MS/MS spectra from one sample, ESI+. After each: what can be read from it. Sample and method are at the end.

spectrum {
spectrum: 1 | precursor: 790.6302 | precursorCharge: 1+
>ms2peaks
664.6237:1000 C42H82NO4+
665.6274:399
298.2750:160 C18H36NO2+
184.0739:118 C5H15NO4P+
666.6341:104
280.2631:97 C18H34NO+
646.6172:81
262.2552:42
263.2375:42 C18H31O+
647.6200:41
299.2772:37
281.2670:31
662.6011:24
60.0460:20
773.6252:19
669.5862:18
264.2425:17
245.2260:16
}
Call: Composition C44H89NO8P+; not identified further. Estimated probability 0.97. RT 481 s.

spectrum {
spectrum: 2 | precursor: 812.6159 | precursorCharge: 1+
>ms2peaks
184.0732:1000 C5H15NO4P+
812.6101:299 C46H87NO8P+ precursor
686.6060:178 C44H80NO4+
810.6002:132
687.6111:99
185.0770:65
690.6402:55 C44H84NO4+
627.5310:25
629.5530:23
691.6367:22
688.6082:22
148.9972:20
669.5793:18
305.2486:17
628.5438:13
}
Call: Fragments are those of a phosphatidylcholine. Mass fits PC 38:3, C46H86NO8P, as [M+H]+. RT 602 s.

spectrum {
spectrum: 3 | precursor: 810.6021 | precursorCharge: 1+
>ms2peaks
184.0731:1000 C5H15NO4P+
810.5948:174 C46H85NO8P+ precursor
686.6077:85 C44H80NO4+
185.0796:53
687.6205:34
86.0974:30
124.9999:25
669.5732:25
623.5043:24
335.1497:21
690.6367:19
}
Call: [M+H]+ of PC 38:4, C46H84NO8P (rule-based lipid annotation). RT 667 s.

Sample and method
Source given for the study: food metagenome
Instrument: maXis
This injection: material: White_potato_chips_regular_cut; setting: solid material, frozen; method: C18 reverse phase UHPLC, ESI positive, Bruker maXis impact HD; food category: food_source_plant; extract: ethanol-water (19:1)
Project: GFOP - Food - Beverage - Data set 1
